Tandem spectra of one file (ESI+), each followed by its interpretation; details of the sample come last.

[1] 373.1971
m/z 373.197 / 1000 <C17H29N2O7+ precursor>; 358.174 / 117 <C16H26N2O7+•>; 327.155 / 12 <C15H23N2O6+ (loss of C2H6O)>; 299.160 / 26 <C14H23N2O5+ (loss of C3H6O2)>; 298.152 / 16; 285.144 / 281 <C13H21N2O5+ (loss of C4H8O2)>; 244.105 / 24; 202.078 / 26; 147.076 / 15 <C5H11N2O3+>; 86.096 / 33 <C5H12N+>
Annotation: Likely formula C17H28N2O7 ([M+H]+, ion C17H29N2O7+). Class: Carboxylic acids and derivatives. Estimated probability 0.92. Retention 2.5 min.

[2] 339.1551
m/z 339.155 / 1000 <C16H23N2O6+ precursor>; 322.129 / 80 <C16H20NO6+ (loss of NH3)>; 321.144 / 276 <C16H21N2O5+ (loss of H2O)>; 321.108 / 103; 321.096 / 64; 307.129 / 235 <C15H19N2O5+ (loss of CH4O)>; 293.113 / 67 <C14H17N2O5+ (loss of C2H6O)>; 289.118 / 64 <C15H17N2O4+ (loss of CH6O2)>; 275.102 / 64 <C14H15N2O4+ (loss of C2H8O2)>; 202.078 / 95
Annotation: Composition C16H23N2O6+; not identified further. Estimated probability 0.99. Retention 2.8 min.

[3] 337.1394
m/z 337.139 / 1000 <C16H21N2O6+ precursor>; 320.113 / 70 <C16H18NO6+ (loss of NH3)>; 319.165 / 72; 319.129 / 304 <C16H19N2O5+ (loss of H2O)>; 319.117 / 61; 305.113 / 104 <C15H17N2O5+ (loss of CH4O)>; 291.134 / 101 <C15H19N2O4+ (loss of CH2O2)>; 277.118 / 93 <C14H17N2O4+ (loss of C2H4O2)>; 202.078 / 116; 138.091 / 75 <C8H12NO+>
Annotation: Ion formula probably C16H21N2O6+. Estimated probability 0.75. Retention 2.8 min.

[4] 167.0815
m/z 167.081 / 207 <C8H11N2O2+ precursor>; 139.075 / 42; 135.055 / 1000 <C7H7N2O+ (loss of CH4O)>; 121.101 / 27; 121.065 / 25; 108.068 / 46; 108.044 / 27; 107.085 / 23; 107.060 / 203 <C6H7N2+ (loss of C2H4O2)>; 84.960 / 71
Annotation: Likely formula C8H10N2O2 ([M+H]+, ion C8H11N2O2+). Estimated probability 0.99. Retention 2.9 min.

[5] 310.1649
m/z 310.165 / 1000 <C16H24NO5+ precursor>; 292.118 / 42; 252.123 / 46 <C13H18NO4+ (loss of C3H6O)>; 250.144 / 134 <C14H20NO3+ (loss of C2H4O2)>; 192.102 / 80 <C11H14NO2+>; 190.123 / 35 <C12H16NO+>; 165.091 / 51 <C10H13O2+>; 160.076 / 44 <C10H10NO+>; 149.096 / 36 <C10H13O+>; 88.039 / 163 <C3H6NO2+>
Annotation: Composition C16H24NO5+; not identified further. Estimated probability 1.00. Retention 3.0 min.

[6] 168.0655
m/z 168.066 / 1000 <C8H10NO3+ precursor>; 154.050 / 701 <C7H8NO3+ (loss of CH2)>; 151.075 / 207; 150.055 / 224 <C8H8NO2+ (loss of H2O)>; 139.982 / 368; 138.055 / 472 <C7H8NO2+ (loss of CH2O)>; 126.055 / 275 <C6H8NO2+ (loss of C2H2O)>; 123.080 / 271; 116.966 / 239; 96.044 / 160 <C5H6NO+ (loss of C3H4O2)>
Annotation: Composition C8H10NO3+; not identified further. Estimated probability 0.99. Retention 2.5 min.

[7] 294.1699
m/z 294.170 / 1000 <C16H24NO4+ precursor>; 277.118 / 22; 276.159 / 59 <C16H22NO3+ (loss of H2O)>; 276.123 / 28; 276.087 / 15; 248.164 / 25 <C15H22NO2+ (loss of CH2O2)>; 230.154 / 20 <C15H20NO+ (loss of CH2O2 + H2O)>; 202.078 / 39; 96.081 / 26 <C6H10N+>; 86.096 / 27 <C5H12N+>
Annotation: Composition C16H24NO4+; not identified further. Estimated probability 0.97. Retention 2.6 min.

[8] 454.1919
m/z 204.087 / 797 <C8H14NO5+>; 202.078 / 376; 187.060 / 344 <C8H11O5+>; 186.076 / 368 <C8H12NO4+>; 144.066 / 263 <C6H10NO3+>; 138.055 / 473 <C7H8NO2+>; 127.039 / 315 <C6H7O3+>; 126.055 / 1000 <C6H8NO2+>; 114.091 / 267 <C6H12NO+>; 84.044 / 242 <C4H6NO+>
Annotation: Likely formula C18H31NO12 ([M+H]+, ion C18H32NO12+). Class: Organooxygen compounds. Estimated probability 0.97. Retention 2.6 min.

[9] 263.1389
m/z 263.139 / 1000 <C14H19N2O3+ precursor>; 245.128 / 285 <C14H17N2O2+ (loss of H2O)>; 231.113 / 87 <C13H15N2O2+ (loss of CH4O)>; 216.102 / 187 <C13H14NO2+ (loss of CH5NO)>; 213.102 / 476 <C13H13N2O+ (loss of CH6O2)>; 202.078 / 58; 185.107 / 45 <C12H13N2+ (loss of C2H6O3)>; 174.091 / 43 <C11H12NO+ (loss of C3H7NO2)>; 158.096 / 175 <C11H12N+>; 144.081 / 60 <C10H10N+>
Annotation: Composition C14H19N2O3+; not identified further. Estimated probability 1.00. Retention 2.7 min.

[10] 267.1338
m/z 267.134 / 1000 <C13H19N2O4+ precursor>; 249.123 / 148 <C13H17N2O3+ (loss of H2O)>; 235.144 / 156; 235.108 / 284 <C12H15N2O3+ (loss of CH4O)>; 222.149 / 192; 202.078 / 132; 166.086 / 203 <C9H12NO2+>; 124.076 / 190 <C7H10NO+>; 120.081 / 108 <C8H10N+>; 74.060 / 369 <C3H8NO+>
Annotation: Composition C13H19N2O4+; not identified further. Class: Carboxylic acids and derivatives. Estimated probability 1.00. Retention 2.5 min.

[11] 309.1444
m/z 309.144 / 1000 <C15H21N2O5+ precursor>; 292.118 / 95 <C15H18NO5+ (loss of NH3)>; 291.134 / 292 <C15H19N2O4+ (loss of H2O)>; 291.097 / 89; 277.118 / 113 <C14H17N2O4+ (loss of CH4O)>; 264.123 / 84 <C14H18NO4+ (loss of CH3NO)>; 263.139 / 62 <C14H19N2O3+ (loss of CH2O2)>; 249.123 / 66 <C13H17N2O3+ (loss of C2H4O2)>; 221.128 / 80 <C12H17N2O2+ (loss of C3H4O3)>; 202.078 / 59
Annotation: Composition C15H21N2O5+; not identified further. Estimated probability 0.99. Retention 3.0 min.

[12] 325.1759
m/z 325.175 / 390 <C16H25N2O5+ precursor>; 307.165 / 119 <C16H23N2O4+ (loss of H2O)>; 278.139 / 561 <C15H20NO4+ (loss of CH5NO)>; 250.144 / 190 <C14H20NO3+ (loss of C2H5NO2)>; 218.118 / 219 <C13H16NO2+>; 202.078 / 124; 155.070 / 182 <C8H11O3+>; 153.102 / 712 <C8H13N2O+>; 136.076 / 1000 <C8H10NO+>; 124.076 / 142 <C7H10NO+>
Annotation: Composition C16H25N2O5+; not identified further. Estimated probability 0.98. Retention 2.8 min.

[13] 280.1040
m/z 280.104 / 1000 <C11H14N5O4+ precursor>; 262.107 / 29; 248.091 / 22; 248.078 / 131 <C10H10N5O3+ (loss of CH4O)>; 220.083 / 395 <C9H10N5O2+ (loss of C2H4O2)>; 206.067 / 130 <C8H8N5O2+ (loss of C3H6O2)>; 202.078 / 68; 188.057 / 691 <C8H6N5O+ (loss of C3H8O3)>; 136.062 / 272 <C5H6N5+>; 113.023 / 79 <C5H5O3+>
Annotation: Likely formula C11H13N5O4 ([M+H]+, ion C11H14N5O4+). Class: Carboxylic acids and derivatives. Estimated probability 0.96. Retention 3.0 min.
Ranked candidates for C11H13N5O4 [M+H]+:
- COC(=O)CC(Nc1ncnc2nc[nH]c12)C(=O)OC (in silico) (0.17)
- none of these (0.83)

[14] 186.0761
m/z 186.076 / 394 <C8H12NO4+ precursor>; 168.138 / 167; 168.066 / 219 <C8H10NO3+ (loss of H2O)>; 144.066 / 472 <C6H10NO3+ (loss of C2H2O)>; 138.055 / 1000 <C7H8NO2+ (loss of CH4O2)>; 126.055 / 392 <C6H8NO2+ (loss of C2H4O2)>; 109.101 / 260; 98.060 / 143 <C5H8NO+ (loss of C3H4O3)>; 96.044 / 92 <C5H6NO+ (loss of C3H6O3)>; 60.044 / 149 <C2H6NO+>
Annotation: Composition C8H12NO4+; not identified further. Class: Organooxygen compounds. Estimated probability 1.00. Retention 2.5 min.

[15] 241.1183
m/z 241.118 / 551 <C11H17N2O4+ precursor>; 224.092 / 159 <C11H14NO4+ (loss of NH3)>; 223.108 / 245 <C11H15N2O3+ (loss of H2O)>; 209.092 / 360 <C10H13N2O3+ (loss of CH4O)>; 202.078 / 199; 182.081 / 206 <C9H12NO3+ (loss of C2H5NO)>; 181.097 / 344 <C9H13N2O2+ (loss of C2H4O2)>; 130.086 / 1000 <C6H12NO2+>; 84.044 / 486 <C4H6NO+>; 70.065 / 401 <C4H8N+>
Annotation: Likely formula C11H16N2O4 ([M+H]+, ion C11H17N2O4+). Class: Carboxylic acids and derivatives. Estimated probability 0.78. Retention 2.8 min.

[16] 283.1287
m/z 283.129 / 1000 <C13H19N2O5+ precursor>; 266.102 / 171 <C13H16NO5+ (loss of NH3)>; 265.118 / 372 <C13H17N2O4+ (loss of H2O)>; 237.123 / 187 <C12H17N2O3+ (loss of CH2O2)>; 223.108 / 372 <C11H15N2O3+ (loss of C2H4O2)>; 202.078 / 290; 196.097 / 807 <C10H14NO3+ (loss of C3H5NO2)>; 179.070 / 413 <C10H11O3+>; 136.076 / 461 <C8H10NO+>; 60.044 / 199 <C2H6NO+>
Annotation: Composition C13H19N2O5+; not identified further. Class: Carboxylic acids and derivatives. Estimated probability 1.00. Retention 2.5 min.

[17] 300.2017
m/z 283.175 / 447 <C12H27O7+ (loss of NH3)>; 282.097 / 24; 239.149 / 36; 202.078 / 70; 195.123 / 40; 177.112 / 165; 133.086 / 532 <C6H13O3+ (piece *CCOCCOCCO)>; 89.060 / 1000 <C4H9O2+ (piece *CCOCCO)>; 86.096 / 25; 59.049 / 28
Annotation: Hexaethylene glycol, OCCOCCOCCOCCOCCOCCO; C12H26O7, [M+NH4]+. No standard was run. Class: Organooxygen compounds. Estimated probability 0.95. Retention 2.7 min.
Ranked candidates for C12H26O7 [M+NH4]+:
- Hexaethylene glycol, OCCOCCOCCOCCOCCOCCO (0.95)
- none of these (0.05)

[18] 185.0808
m/z 185.081 / 406 <C9H13O4+ precursor>; 167.070 / 254 <C9H11O3+ (loss of H2O)>; 149.060 / 784 <C9H9O2+ (loss of 2 H2O)>; 139.075 / 325 <C8H11O2+ (loss of CH2O2)>; 125.096 / 238; 125.060 / 276 <C7H9O2+ (loss of C2H4O2)>; 121.065 / 1000 <C8H9O+ (loss of CH2O2 + H2O)>; 107.049 / 465 <C7H7O+ (loss of C2H6O3)>; 85.028 / 469 <C4H5O2+>; 79.054 / 277 <C6H7+>
Annotation: Composition C9H13O4+; not identified further. Estimated probability 1.00. Retention 2.7 min.

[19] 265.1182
m/z 265.118 / 1000 <C13H17N2O4+ precursor>; 248.092 / 44 <C13H14NO4+ (loss of NH3)>; 247.144 / 95; 247.108 / 433 <C13H15N2O3+ (loss of H2O)>; 233.128 / 49; 233.092 / 52 <C12H13N2O3+ (loss of CH4O)>; 229.097 / 201 <C13H13N2O2+ (loss of 2 H2O)>; 219.113 / 34 <C12H15N2O2+ (loss of CH2O2)>; 202.078 / 37; 86.096 / 36 <C5H12N+>
Annotation: Composition C13H17N2O4+; not identified further. Estimated probability 1.00. Retention 2.6 min.

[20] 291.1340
m/z 291.134 / 1000 <C15H19N2O4+ precursor>; 274.107 / 35 <C15H16NO4+ (loss of NH3)>; 273.123 / 123 <C15H17N2O3+ (loss of H2O)>; 273.087 / 41; 259.108 / 32 <C14H15N2O3+ (loss of CH4O)>; 245.128 / 43 <C14H17N2O2+ (loss of CH2O2)>; 202.078 / 106; 184.097 / 40 <C9H14NO3+>; 166.123 / 56 <C10H16NO+>; 86.096 / 36 <C5H12N+>
Annotation: Composition C15H19N2O4+; not identified further. Estimated probability 0.95. Retention 2.5 min.

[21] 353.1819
m/z 353.182 / 1000 <C16H25N4O5+ precursor>; 335.172 / 63 <C16H23N4O4+ (loss of H2O)>; 335.160 / 34; 335.124 / 88; 325.187 / 271 <C15H25N4O4+ (loss of CO)>; 307.176 / 64 <C15H23N4O3+ (loss of CH2O2)>; 212.103 / 61 <C9H14N3O3+>; 202.078 / 65; 184.108 / 51 <C8H14N3O2+>; 167.082 / 40 <C8H11N2O2+>
Annotation: Composition C16H25N4O5+; not identified further. Estimated probability 1.00. Retention 2.7 min.

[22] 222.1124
m/z 222.112 / 1000 <C12H16NO3+ precursor>; 204.138 / 51; 204.121 / 32; 204.102 / 226 <C12H14NO2+ (loss of H2O)>; 204.065 / 35; 202.078 / 51; 190.086 / 126 <C11H12NO2+ (loss of CH4O)>; 176.107 / 80 <C11H14NO+ (loss of CH2O2)>; 162.091 / 71 <C10H12NO+ (loss of C2H4O2)>; 86.096 / 38 <C5H12N+>
Annotation: Composition C12H16NO3+; not identified further. Estimated probability 1.00. Retention 2.9 min.

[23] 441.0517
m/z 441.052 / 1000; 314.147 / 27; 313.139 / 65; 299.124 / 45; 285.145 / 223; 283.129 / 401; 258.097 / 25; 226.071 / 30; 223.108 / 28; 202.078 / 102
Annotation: Unknown. Retention 2.5 min.

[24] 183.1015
m/z 183.102 / 930 <C10H15O3+ precursor>; 165.091 / 650 <C10H13O2+ (loss of H2O)>; 155.107 / 365 <C9H15O2+ (loss of CO)>; 137.096 / 476 <C9H13O+ (loss of CH2O2)>; 127.075 / 205 <C7H11O2+ (loss of C3H4O)>; 125.060 / 591 <C7H9O2+ (loss of C3H6O)>; 123.080 / 714; 99.044 / 1000 <C5H7O2+ (loss of C5H8O)>; 95.086 / 371 <C7H11+ (loss of C3H4O3)>; 93.070 / 192 <C7H9+ (loss of C3H6O3)>
Annotation: Likely formula C10H14O3 ([M+H]+, ion C10H15O3+). Estimated probability 0.83. Retention 2.9 min.

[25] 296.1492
m/z 296.149 / 1000 <C15H22NO5+ precursor>; 250.144 / 258 <C14H20NO3+ (loss of CH2O2)>; 238.107 / 111 <C12H16NO4+ (loss of C3H6O)>; 208.133 / 95 <C12H18NO2+ (loss of C3H4O3)>; 202.078 / 60; 192.102 / 75 <C11H14NO2+>; 191.107 / 105 <C12H15O2+>; 165.091 / 173 <C10H13O2+>; 149.096 / 141 <C10H13O+>; 74.024 / 84 <C2H4NO2+>
Annotation: Likely formula C15H21NO5 ([M+H]+, ion C15H22NO5+). Estimated probability 0.88. Retention 3.0 min.

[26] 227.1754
m/z 227.175 / 461 <C12H23N2O2+ precursor>; 209.165 / 233 <C12H21N2O+ (loss of H2O)>; 202.078 / 60; 123.080 / 32; 100.112 / 1000 <C6H14N+>; 83.086 / 48 <C6H11+>; 55.054 / 27
Annotation: Composition C12H23N2O2+; not identified further. Estimated probability 1.00. Retention 2.8 min.

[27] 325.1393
m/z 325.139 / 596 <C15H21N2O6+ precursor>; 308.113 / 203 <C15H18NO6+ (loss of NH3)>; 307.129 / 212 <C15H19N2O5+ (loss of H2O)>; 202.078 / 134; 196.097 / 870 <C10H14NO3+>; 179.070 / 959 <C10H11O3+>; 147.044 / 123 <C9H7O2+>; 137.060 / 406 <C8H9O2+>; 136.076 / 1000 <C8H10NO+>; 84.044 / 246 <C4H6NO+>
Annotation: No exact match. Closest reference: Glutamyltyrosine, NC(CCC(=O)NC(Cc1ccc(O)cc1)C(=O)O)C(=O)O ([M+H]+ 311.1238), shifted by +14.0157 (+CH2). Formula C15H20N2O6, [M+H]+. The link is tentative. Retention 2.8 min.

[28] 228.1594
m/z 228.159 / 1000 <C12H22NO3+ precursor>; 210.149 / 212 <C12H20NO2+ (loss of H2O)>; 202.078 / 101; 182.118 / 244 <C10H16NO2+ (loss of C2H6O)>; 156.102 / 59 <C8H14NO2+ (loss of C4H8O)>; 154.123 / 233 <C9H16NO+ (loss of C3H6O2)>; 136.112 / 267 <C9H14N+ (loss of C3H8O3)>; 133.101 / 117 <C10H13+ (loss of C2H9NO3)>; 122.096 / 276 <C8H12N+>; 119.085 / 138 <C9H11+>
Annotation: Likely formula C12H21NO3 ([M+H]+, ion C12H22NO3+). Estimated probability 0.93. Retention 2.7 min.

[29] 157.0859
m/z 157.086 / 141 <C8H13O3+ precursor>; 139.075 / 1000 <C8H11O2+ (loss of H2O)>; 121.065 / 232 <C8H9O+ (loss of 2 H2O)>; 111.080 / 584 <C7H11O+ (loss of CH2O2)>; 97.065 / 676 <C6H9O+ (loss of C2H4O2)>; 95.085 / 41 <C7H11+ (loss of CH2O3)>; 93.070 / 699 <C7H9+ (loss of CH2O2 + H2O)>; 79.054 / 321 <C6H7+ (loss of C2H6O3)>; 69.070 / 60 <C5H9+ (loss of C3H4O3)>; 43.018 / 280 <C2H3O+>
Annotation: Composition C8H13O3+; not identified further. Estimated probability 1.00. Retention 2.7 min.

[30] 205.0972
m/z 205.097 / 112 <C11H13N2O2+ precursor>; 188.070 / 1000 <C11H10NO2+ (loss of NH3)>; 170.060 / 33 <C11H8NO+ (loss of H2O + NH3)>; 159.092 / 69 <C10H11N2+ (loss of CH2O2)>; 146.060 / 518 <C9H8NO+ (loss of C2H5NO)>; 144.081 / 96 <C10H10N+ (loss of CH3NO2)>; 132.081 / 35 <C9H10N+ (loss of C2H3NO2)>; 118.065 / 38 <C8H8N+ (loss of C3H5NO2)>
Annotation: Level 2: Tryptophan | C11H12N2O2 | [M+H]+ | NC(Cc1c[nH]c2ccccc12)C(=O)O The spectrum does not separate it from O=C(O)CNCc1c[nH]c2ccccc12. Compound class: Indoles and derivatives. Retention 2.5 min.

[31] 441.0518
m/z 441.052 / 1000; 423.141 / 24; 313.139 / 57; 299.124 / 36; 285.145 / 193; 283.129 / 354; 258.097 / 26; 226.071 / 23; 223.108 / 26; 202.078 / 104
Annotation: No annotation. Retention 2.6 min.

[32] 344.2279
m/z 327.202 / 361 <C14H31O8+ (loss of NH3)>; 326.196 / 64; 309.097 / 60; 231.134 / 98; 202.078 / 245; 177.112 / 183 <C8H17O4+ (piece *CCOCCOCCOCCO)>; 133.086 / 733 <C6H13O3+ (piece *CCOCCOCCO)>; 89.060 / 1000 <C4H9O2+ (piece *CCOCCO)>; 86.096 / 94; 70.065 / 115
Annotation: heptaethylene glycol, OCCOCCOCCOCCOCCOCCOCCO; C14H30O8, [M+NH4]+. No standard was run. Class: Organooxygen compounds. Estimated probability 0.90. Retention 3.0 min.
Ranked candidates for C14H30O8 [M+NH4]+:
- heptaethylene glycol, OCCOCCOCCOCCOCCOCCOCCO (0.90)
- none of these (0.10)

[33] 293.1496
m/z 293.149 / 1000 <C15H21N2O4+ precursor>; 276.123 / 39 <C15H18NO4+ (loss of NH3)>; 275.139 / 214 <C15H19N2O3+ (loss of H2O)>; 275.103 / 74; 249.160 / 92 <C14H21N2O2+ (loss of CO2)>; 247.144 / 38 <C14H19N2O2+ (loss of CH2O2)>; 231.149 / 184 <C14H19N2O+ (loss of CH2O3)>; 202.078 / 45; 167.081 / 80 <C8H11N2O2+>; 122.060 / 34 <C7H8NO+>
Annotation: Composition C15H21N2O4+; not identified further. Estimated probability 0.94. Retention 2.7 min.

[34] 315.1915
m/z 315.191 / 1000 <C15H27N2O5+ precursor>; 297.181 / 55 <C15H25N2O4+ (loss of H2O)>; 283.165 / 60 <C14H23N2O4+ (loss of CH4O)>; 254.139 / 136 <C13H20NO4+ (loss of C2H7NO)>; 222.112 / 35 <C12H16NO3+ (loss of C3H11NO2)>; 202.078 / 54; 194.118 / 39 <C11H16NO2+>; 86.096 / 70 <C5H12N+>; 72.081 / 37 <C4H10N+>; 70.065 / 35 <C4H8N+>
Annotation: Ion formula probably C15H27N2O5+. This ion alone may not settle the call. Estimated probability 0.61. Retention 2.9 min.

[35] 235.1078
m/z 235.108 / 366 <C12H15N2O3+ precursor>; 218.081 / 68 <C12H12NO3+ (loss of NH3)>; 217.097 / 93 <C12H13N2O2+ (loss of H2O)>; 202.078 / 53; 186.055 / 37; 175.087 / 1000 <C10H11N2O+ (loss of C2H4O2)>; 158.060 / 308 <C10H8NO+ (loss of C2H7NO2)>; 157.076 / 81 <C10H9N2+ (loss of C2H6O3)>; 132.044 / 78 <C8H6NO+>; 130.065 / 126 <C9H8N+>
Annotation: Likely formula C12H14N2O3 ([M+H]+, ion C12H15N2O3+). Estimated probability 0.93. Retention 2.6 min.
Ranked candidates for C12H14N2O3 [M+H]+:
- COC(=O)C(N)CC1C(=O)Nc2ccccc21 (in silico) (0.15)
- COC(=O)CC1c2ccccc2NC(=O)C1N (0.05)
- COC(=O)C1CC2c3ccccc3NOC2N1 (0.05)
- COC(=O)C1CC2(O)c3ccccc3NC2N1 (0.05)
- none of these (0.70)

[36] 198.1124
m/z 198.112 / 1000 <C10H16NO3+ precursor>; 180.102 / 113 <C10H14NO2+ (loss of H2O)>; 180.066 / 80; 166.086 / 354 <C9H12NO2+ (loss of CH4O)>; 156.066 / 51 <C7H10NO3+ (loss of C3H6)>; 138.091 / 124 <C8H12NO+ (loss of C2H4O2)>; 138.055 / 67 <C7H8NO2+ (loss of C3H8O)>; 128.071 / 58 <C6H10NO2+ (loss of C4H6O)>; 124.076 / 234 <C7H10NO+ (loss of C3H6O2)>; 112.076 / 76 <C6H10NO+ (loss of C4H6O2)>
Annotation: Composition C10H16NO3+; not identified further. Estimated probability 1.00. Retention 2.9 min.

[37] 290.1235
m/z 290.123 / 33 <C12H20NO7+ precursor>; 202.078 / 36; 186.076 / 118 <C8H12NO4+>; 168.065 / 182 <C8H10NO3+>; 144.065 / 257 <C6H10NO3+>; 138.055 / 1000 <C7H8NO2+>; 126.055 / 226 <C6H8NO2+>; 98.060 / 70 <C5H8NO+>; 96.044 / 38; 84.044 / 45 <C4H6NO+>
Annotation: Composition C12H20NO7+; not identified further. Class: Organooxygen compounds. Estimated probability 1.00. Retention 2.5 min.

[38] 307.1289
m/z 307.129 / 1000 <C15H19N2O5+ precursor>; 289.154 / 63; 289.118 / 284 <C15H17N2O4+ (loss of H2O)>; 278.139 / 62; 275.103 / 154 <C14H15N2O4+ (loss of CH4O)>; 261.123 / 74 <C14H17N2O3+ (loss of CH2O2)>; 257.092 / 58 <C14H13N2O3+ (loss of CH6O2)>; 247.108 / 74 <C13H15N2O3+ (loss of C2H4O2)>; 202.078 / 99; 136.076 / 52 <C8H10NO+>
Annotation: Composition C15H19N2O5+; not identified further. Estimated probability 1.00. Retention 2.8 min.

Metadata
Source given for the study: environmental samples
Preparation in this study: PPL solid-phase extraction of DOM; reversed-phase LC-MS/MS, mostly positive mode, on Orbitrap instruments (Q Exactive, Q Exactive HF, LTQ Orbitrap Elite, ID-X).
Material: algae extract 15% in marine DOM
Extract: PPL solid-phase extraction
Method: laboratory 19
Study: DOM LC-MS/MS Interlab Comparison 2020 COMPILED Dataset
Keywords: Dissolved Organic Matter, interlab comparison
